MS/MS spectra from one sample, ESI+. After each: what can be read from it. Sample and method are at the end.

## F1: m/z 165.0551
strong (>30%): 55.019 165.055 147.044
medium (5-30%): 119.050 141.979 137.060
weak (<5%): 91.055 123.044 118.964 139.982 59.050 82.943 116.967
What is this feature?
Ion formula C9H9O3+; adduct and structure open. Possibly formed in the source. Confidence 1.00. Eluted at 508 s.
Peak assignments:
165.055 precursor
147.044 C9H7O2+ (H2O lost)
137.060 C8H9O2+ (CO lost)
119.050 C8H7O+ (CH2O2 lost)
91.055 C7H7+ (C2H2O3 lost)
55.019 C3H3O+

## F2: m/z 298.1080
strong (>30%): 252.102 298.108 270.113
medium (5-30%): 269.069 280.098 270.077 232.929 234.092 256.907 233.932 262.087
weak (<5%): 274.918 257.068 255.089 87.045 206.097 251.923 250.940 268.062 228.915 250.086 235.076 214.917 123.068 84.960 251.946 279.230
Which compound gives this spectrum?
Ion formula C17H16NO4+; adduct and structure open. Confidence 1.00. Eluted at 458 s.
Peak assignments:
298.108 precursor
280.098 C17H14NO3+ (H2O lost)
270.113 C16H16NO3+ (CO lost)
270.077 C15H12NO4+ (C2H4 lost)
269.069 C15H11NO4+•
262.087 C17H12NO2+ (2 H2O lost)
252.102 C16H14NO2+ (CH2O2 lost)
234.092 C16H12NO+ (CH2O2 + H2O lost)

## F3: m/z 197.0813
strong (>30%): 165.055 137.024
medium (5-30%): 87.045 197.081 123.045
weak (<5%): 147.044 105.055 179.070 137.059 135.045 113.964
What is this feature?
Ion C10H13O4+, likely [M+H]+ of C10H12O4; structure open. Confidence 0.98. Eluted at 466 s.
Chance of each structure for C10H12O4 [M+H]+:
COCCC(=O)c1ccc(O)cc1O (in silico): 13%
1-(furan-3-yl)-5-methoxypentane-1,3-dione, COCCC(=O)CC(=O)c1ccoc1: 5%
1-(3,4-dihydroxyphenyl)-3-methoxypropan-1-one, COCCC(=O)c1ccc(O)c(O)c1: 4%
none of these: 78%
Peak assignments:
197.081 precursor
165.055 C9H9O3+ (CH4O lost)
147.044 C9H7O2+ (CH6O2 lost)
137.024 C7H5O3+ (C3H8O lost)
123.045 C7H7O2+ (C3H6O2 lost)
87.045 C4H7O2+

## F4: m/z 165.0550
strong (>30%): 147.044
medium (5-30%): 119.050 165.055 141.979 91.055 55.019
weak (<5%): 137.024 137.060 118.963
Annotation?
Ion formula C9H9O3+; adduct and structure open. Possibly formed in the source. Confidence 1.00. Eluted at 467 s.
Peak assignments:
165.055 precursor
147.044 C9H7O2+ (H2O lost)
119.050 C8H7O+ (CH2O2 lost)
91.055 C7H7+ (C2H2O3 lost)
55.019 C3H3O+

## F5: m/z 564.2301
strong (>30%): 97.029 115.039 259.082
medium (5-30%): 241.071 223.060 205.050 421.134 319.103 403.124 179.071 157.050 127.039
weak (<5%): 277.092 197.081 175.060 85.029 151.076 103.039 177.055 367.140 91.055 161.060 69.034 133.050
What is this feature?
Ion C24H38NO14+, likely [M+NH4]+ of C24H34O14; structure open. Confidence 0.99. Eluted at 579 s.
Peak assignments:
421.134 C17H25O12+
403.124 C17H23O11+
319.103 C13H19O9+
277.092 C11H17O8+
259.082 C11H15O7+
241.071 C11H13O6+
223.060 C11H11O5+
205.050 C11H9O4+
197.081 C10H13O4+
179.071 C10H11O3+
175.060 C7H11O5+
157.050 C7H9O4+
127.039 C6H7O3+
115.039 C5H7O3+
97.029 C5H5O2+

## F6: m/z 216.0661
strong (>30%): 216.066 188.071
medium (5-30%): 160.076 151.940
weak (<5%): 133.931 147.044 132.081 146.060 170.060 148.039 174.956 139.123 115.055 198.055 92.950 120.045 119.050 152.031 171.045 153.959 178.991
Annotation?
Ion formula C12H10NO3+; adduct and structure open. Confidence 1.00. Eluted at 546 s.
Peak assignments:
216.066 precursor
188.071 C11H10NO2+ (CO lost)
160.076 C10H10NO+ (C2O2 lost)
147.044 C9H7O2+ (C3H3NO lost)
146.060 C9H8NO+ (C3H2O2 lost)
132.081 C9H10N+ (C3O3 lost)

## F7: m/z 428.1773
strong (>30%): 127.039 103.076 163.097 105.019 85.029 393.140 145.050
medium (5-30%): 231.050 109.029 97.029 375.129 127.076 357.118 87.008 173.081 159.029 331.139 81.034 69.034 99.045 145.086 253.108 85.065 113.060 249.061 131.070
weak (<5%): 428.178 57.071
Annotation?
Ion C16H30NO12+, likely [M+NH4]+ of C16H26O12; structure open. Confidence 0.98. Eluted at 454 s.
Peak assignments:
428.178 precursor
393.140 C16H25O11+ (H2O + NH3 lost)
375.129 C16H23O10+ (2 H2O + NH3 lost)
357.118 C16H21O9+ (H9NO3 lost)
331.139 C15H23O8+ (CH7NO4 lost)
253.108 C13H17O5+
249.061 C9H13O8+
231.050 C9H11O7+
173.081 C8H13O4+
163.097 C7H15O4+
159.029 C6H7O5+
145.086 C7H13O3+
145.050 C6H9O4+
131.070 C6H11O3+
127.076 C7H11O2+
127.039 C6H7O3+
113.060 C6H9O2+
109.029 C6H5O2+
105.019 C3H5O4+
103.076 C5H11O2+
99.045 C5H7O2+
97.029 C5H5O2+
87.008 C3H3O3+
85.065 C5H9O+
85.029 C4H5O2+
81.034 C5H5O+
69.034 C4H5O+
57.071 C4H9+

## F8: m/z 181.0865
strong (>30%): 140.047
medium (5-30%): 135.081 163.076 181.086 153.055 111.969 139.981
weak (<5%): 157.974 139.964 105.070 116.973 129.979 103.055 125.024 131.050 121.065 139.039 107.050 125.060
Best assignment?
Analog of 4-Allyl-2,6-dimethoxyphenol (C=CCc1cc(OC)c(O)c(OC)c1); mass difference -14.0157, -CH2. 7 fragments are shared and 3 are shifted. Ion C10H13O3+, neutral C10H12O3. Suggests one CH2 fewer (demethylated form or lower homolog). The scaffold is a hypothesis. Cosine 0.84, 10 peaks. Eluted at 559 s.
Peak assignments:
181.086 precursor
163.076 C10H11O2+ (H2O lost)
153.055 C8H9O3+ (C2H4 lost)
140.047 C7H8O3+•
139.039 C7H7O3+ (C3H6 lost)
135.081 C9H11O+ (CH2O2 lost)
131.050 C9H7O+ (CH6O2 lost)
125.060 C7H9O2+ (C3H4O lost)
125.024 C6H5O3+ (C4H8 lost)
121.065 C8H9O+ (C2H4O2 lost)
107.050 C7H7O+ (C3H6O2 lost)
105.070 C8H9+ (C2H4O3 lost)
103.055 C8H7+ (C2H6O3 lost)

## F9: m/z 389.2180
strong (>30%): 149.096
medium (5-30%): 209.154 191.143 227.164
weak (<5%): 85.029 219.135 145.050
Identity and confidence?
Ion C19H33O8+, likely [M+H]+ of C19H32O8; structure open. Confidence 0.86. Eluted at 564 s.
Peak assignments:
227.164 C13H23O3+
209.154 C13H21O2+
191.143 C13H19O+
149.096 C10H13O+

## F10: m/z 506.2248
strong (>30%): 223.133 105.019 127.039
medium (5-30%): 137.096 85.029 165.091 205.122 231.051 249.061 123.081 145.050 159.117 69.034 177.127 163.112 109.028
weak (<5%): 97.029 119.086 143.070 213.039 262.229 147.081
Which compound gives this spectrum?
Ion C22H36NO12+, likely [M+NH4]+ of C22H32O12; structure open. Confidence 0.98. Eluted at 521 s.
Peak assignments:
249.061 C9H13O8+
231.051 C9H11O7+
223.133 C13H19O3+
205.122 C13H17O2+
177.127 C12H17O+
165.091 C10H13O2+
163.112 C11H15O+
159.117 C12H15+
145.050 C6H9O4+
143.070 C7H11O3+
137.096 C9H13O+
127.039 C6H7O3+
123.081 C8H11O+
119.086 C9H11+
109.028 C6H5O2+
105.019 C3H5O4+
97.029 C5H5O2+
85.029 C4H5O2+
69.034 C4H5O+

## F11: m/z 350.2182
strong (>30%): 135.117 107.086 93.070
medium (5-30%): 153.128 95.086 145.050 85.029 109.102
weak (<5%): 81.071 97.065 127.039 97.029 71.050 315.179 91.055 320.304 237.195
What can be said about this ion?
Ion C16H32NO7+, likely [M+NH4]+ of C16H28O7; structure open. Class: Prenol lipids. Confidence 0.99. Eluted at 534 s.
Chance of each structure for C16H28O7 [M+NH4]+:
CC(C)C1(OC2OC(CO)C(O)C(O)C2O)CC=C(CO)CC1: 5%
CC(C)=CCC(O)C(C)=CCOC1OC(CO)C(O)C(O)C1O: 5%
none of these: 90%
Peak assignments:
153.128 C10H17O+
145.050 C6H9O4+
135.117 C10H15+
127.039 C6H7O3+
109.102 C8H13+
107.086 C8H11+
97.065 C6H9O+
95.086 C7H11+
93.070 C7H9+
85.029 C4H5O2+
81.071 C6H9+

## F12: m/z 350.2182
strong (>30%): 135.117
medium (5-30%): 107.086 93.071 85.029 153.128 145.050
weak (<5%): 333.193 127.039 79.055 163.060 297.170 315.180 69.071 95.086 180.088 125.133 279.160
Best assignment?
Ion C16H32NO7+, likely [M+NH4]+ of C16H28O7; structure open. Confidence 0.96. Eluted at 464 s.
Chance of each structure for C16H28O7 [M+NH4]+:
CC(C)C1(OC2OC(CO)C(O)C(O)C2O)CC=C(CO)CC1: 5%
CC(C)=CCC(O)C(C)=CCOC1OC(CO)C(O)C(O)C1O: 5%
none of these: 90%
Peak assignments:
153.128 C10H17O+
145.050 C6H9O4+
135.117 C10H15+
107.086 C8H11+
93.071 C7H9+
85.029 C4H5O2+

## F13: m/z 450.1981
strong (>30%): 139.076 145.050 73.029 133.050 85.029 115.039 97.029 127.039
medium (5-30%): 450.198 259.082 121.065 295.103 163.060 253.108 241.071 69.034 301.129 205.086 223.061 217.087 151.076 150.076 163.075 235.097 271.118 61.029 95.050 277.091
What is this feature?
Ion C19H32NO11+, likely [M+NH4]+ of C19H28O11; structure open. Class: Organooxygen compounds. Confidence 0.98. Eluted at 477 s.
Chance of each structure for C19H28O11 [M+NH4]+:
COc1cc(C)ccc1OC1OC(COC2OCC(O)C(O)C2O)C(O)C(O)C1O (in silico): 15%
none of these: 85%
Peak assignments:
450.198 precursor
301.129 C14H21O7+
295.103 C11H19O9+
271.118 C13H19O6+
259.082 C11H15O7+
253.108 C13H17O5+
241.071 C11H13O6+
235.097 C13H15O4+
223.061 C11H11O5+
205.086 C12H13O3+
163.075 C10H11O2+
163.060 C6H11O5+
151.076 C9H11O2+
150.076 C5H12NO4+
145.050 C6H9O4+
139.076 C8H11O2+
133.050 C5H9O4+
127.039 C6H7O3+
121.065 C8H9O+
115.039 C5H7O3+
97.029 C5H5O2+
95.050 C6H7O+
85.029 C4H5O2+
73.029 C3H5O2+
69.034 C4H5O+
61.029 C2H5O2+

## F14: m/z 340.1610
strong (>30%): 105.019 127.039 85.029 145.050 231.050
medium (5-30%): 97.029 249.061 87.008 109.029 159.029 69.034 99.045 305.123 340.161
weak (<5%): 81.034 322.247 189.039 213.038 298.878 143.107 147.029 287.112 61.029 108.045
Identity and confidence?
Ion C13H26NO9+, likely [M+NH4]+ of C13H22O9; structure open. Confidence 0.99. Eluted at 452 s.
Chance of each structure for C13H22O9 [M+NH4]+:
CCCCOC1OC(COC(=O)CC(=O)O)C(O)C(O)C1O (in silico): 11%
CC(C)COC1OC(COC(=O)CC(=O)O)C(O)C(O)C1O (in silico): 3%
none of these: 86%
Peak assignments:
340.161 precursor
305.123 C13H21O8+ (H2O + NH3 lost)
159.029 C6H7O5+
145.050 C6H9O4+
127.039 C6H7O3+
109.029 C6H5O2+
105.019 C3H5O4+
99.045 C5H7O2+
97.029 C5H5O2+
87.008 C3H3O3+
85.029 C4H5O2+
81.034 C5H5O+
69.034 C4H5O+

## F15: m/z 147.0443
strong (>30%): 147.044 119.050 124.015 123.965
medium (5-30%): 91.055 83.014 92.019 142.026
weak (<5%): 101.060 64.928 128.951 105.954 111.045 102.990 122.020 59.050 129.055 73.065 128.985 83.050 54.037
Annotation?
Ion formula C9H7O2+; adduct and structure open. Confidence 1.00. Eluted at 487 s.
Peak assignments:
147.044 precursor
119.050 C8H7O+ (CO lost)
91.055 C7H7+ (C2O2 lost)
83.014 C4H3O2+ (C5H4 lost)

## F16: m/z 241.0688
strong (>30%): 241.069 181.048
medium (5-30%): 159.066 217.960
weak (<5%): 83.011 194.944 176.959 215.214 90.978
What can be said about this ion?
[M+Na]+ of C9H14O6: triacetin, CC(=O)OCC(COC(C)=O)OC(C)=O. Confidence 0.91. Eluted at 585 s.
Chance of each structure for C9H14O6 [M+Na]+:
triacetin, CC(=O)OCC(COC(C)=O)OC(C)=O: 91%
none of these: 9%
Peak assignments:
241.069 precursor
181.048 C7H10NaO4+ (C2H4O2 lost)
159.066 C7H11O4+ (C2H3NaO2 lost)

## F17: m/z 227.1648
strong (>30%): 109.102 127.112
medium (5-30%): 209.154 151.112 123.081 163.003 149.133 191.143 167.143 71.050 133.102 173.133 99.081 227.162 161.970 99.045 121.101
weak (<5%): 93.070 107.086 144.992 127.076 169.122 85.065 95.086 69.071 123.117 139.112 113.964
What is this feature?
Ion formula C13H23O3+; adduct and structure open. Confidence 1.00. Eluted at 598 s.
Peak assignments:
227.162 precursor
209.154 C13H21O2+ (H2O lost)
191.143 C13H19O+ (2 H2O lost)
173.133 C13H17+ (3 H2O lost)
167.143 C11H19O+ (C2H4O2 lost)
151.112 C10H15O+ (C3H8O2 lost)
149.133 C11H17+ (C2H6O3 lost)
133.102 C10H13+ (C3H10O3 lost)
127.112 C8H15O+
123.081 C8H11O+
121.101 C9H13+
109.102 C8H13+
107.086 C8H11+
99.081 C6H11O+
99.045 C5H7O2+
93.070 C7H9+
71.050 C4H7O+

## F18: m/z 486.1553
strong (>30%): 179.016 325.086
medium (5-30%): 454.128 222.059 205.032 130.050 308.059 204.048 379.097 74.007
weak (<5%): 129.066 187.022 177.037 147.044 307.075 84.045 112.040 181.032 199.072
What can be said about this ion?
Ion C20H28N3O9S+, likely [M+H]+ of C20H27N3O9S; structure open. Confidence 0.99. Eluted at 483 s.
Peak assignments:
454.128 C19H24N3O8S+ (CH4O lost)
379.097 C17H19N2O6S+
325.086 C14H17N2O5S+
308.059 C14H14NO5S+
222.059 C11H12NO2S+
205.032 C11H9O2S+
204.048 C11H10NOS+
179.016 C9H7O2S+
130.050 C5H8NO3+
129.066 C5H9N2O2+
74.007 C2H4NS+

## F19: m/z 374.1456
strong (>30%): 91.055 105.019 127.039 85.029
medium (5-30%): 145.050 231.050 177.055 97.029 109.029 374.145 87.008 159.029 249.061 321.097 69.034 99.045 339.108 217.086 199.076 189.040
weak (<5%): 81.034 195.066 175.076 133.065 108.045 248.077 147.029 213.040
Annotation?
Ion C16H24NO9+, likely [M+NH4]+ of C16H20O9; structure open. Confidence 0.98. Eluted at 543 s.
Chance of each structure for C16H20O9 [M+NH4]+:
O=C(O)CC(=O)OCC1OC(OCc2ccccc2)C(O)C(O)C1O: 55%
none of these: 45%
Peak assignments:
374.145 precursor
339.108 C16H19O8+ (H2O + NH3 lost)
321.097 C16H17O7+ (2 H2O + NH3 lost)
249.061 C9H13O8+
231.050 C9H11O7+
217.086 C13H13O3+
199.076 C13H11O2+
195.066 C10H11O4+
189.040 C7H9O6+
177.055 C10H9O3+
159.029 C6H7O5+
145.050 C6H9O4+
127.039 C6H7O3+
109.029 C6H5O2+
105.019 C3H5O4+
99.045 C5H7O2+
97.029 C5H5O2+
91.055 C7H7+
87.008 C3H3O3+
85.029 C4H5O2+
81.034 C5H5O+
69.034 C4H5O+

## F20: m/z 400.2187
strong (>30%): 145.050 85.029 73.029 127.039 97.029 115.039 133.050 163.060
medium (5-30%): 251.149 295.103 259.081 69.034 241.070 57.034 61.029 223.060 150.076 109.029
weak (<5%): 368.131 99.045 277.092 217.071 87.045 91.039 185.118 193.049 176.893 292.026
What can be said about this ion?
Ion C16H34NO10+, likely [M+NH4]+ of C16H30O10; structure open. Confidence 1.00. Eluted at 458 s.
Chance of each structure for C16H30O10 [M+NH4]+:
CC(C)CCOC1OC(COC2OCC(O)C(O)C2O)C(O)C(O)C1O: 10%
CCCCCOC1OC(COC2OCC(O)C(O)C2O)C(O)C(O)C1O (in silico): 8%
none of these: 82%
Peak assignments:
251.149 C11H23O6+
163.060 C6H11O5+
150.076 C5H12NO4+
145.050 C6H9O4+
133.050 C5H9O4+
127.039 C6H7O3+
115.039 C5H7O3+
109.029 C6H5O2+
97.029 C5H5O2+
85.029 C4H5O2+
73.029 C3H5O2+
69.034 C4H5O+
61.029 C2H5O2+
57.034 C3H5O+

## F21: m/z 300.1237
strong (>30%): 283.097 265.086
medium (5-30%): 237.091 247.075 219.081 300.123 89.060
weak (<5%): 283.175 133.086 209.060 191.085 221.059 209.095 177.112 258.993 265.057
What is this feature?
Ion formula C17H18NO4+; adduct and structure open. Confidence 1.00. Eluted at 519 s.
Peak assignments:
300.123 precursor
283.097 C17H15O4+ (NH3 lost)
265.086 C17H13O3+ (H2O + NH3 lost)
247.075 C17H11O2+ (2 H2O + NH3 lost)
237.091 C16H13O2+ (CH5NO2 lost)
219.081 C16H11O+ (CH7NO3 lost)

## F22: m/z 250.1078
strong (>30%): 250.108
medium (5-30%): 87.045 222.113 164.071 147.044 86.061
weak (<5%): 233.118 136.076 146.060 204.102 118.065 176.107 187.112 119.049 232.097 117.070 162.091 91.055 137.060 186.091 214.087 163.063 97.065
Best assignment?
Ion formula C13H16NO4+; adduct and structure open. Confidence 0.98. Eluted at 470 s.
Peak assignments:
250.108 precursor
232.097 C13H14NO3+ (H2O lost)
222.113 C12H16NO3+ (CO lost)
204.102 C12H14NO2+ (CH2O2 lost)
176.107 C11H14NO+ (C2H2O3 lost)
164.071 C9H10NO2+ (C4H6O2 lost)
162.091 C10H12NO+ (C3H4O3 lost)
147.044 C9H7O2+
146.060 C9H8NO+
137.060 C8H9O2+
136.076 C8H10NO+
119.049 C8H7O+
118.065 C8H8N+
117.070 C9H9+
91.055 C7H7+
87.045 C4H7O2+
86.061 C4H8NO+

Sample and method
Organism or sample type: Piper betle
MS platform: Q Exactive
Material: stem
Dataset: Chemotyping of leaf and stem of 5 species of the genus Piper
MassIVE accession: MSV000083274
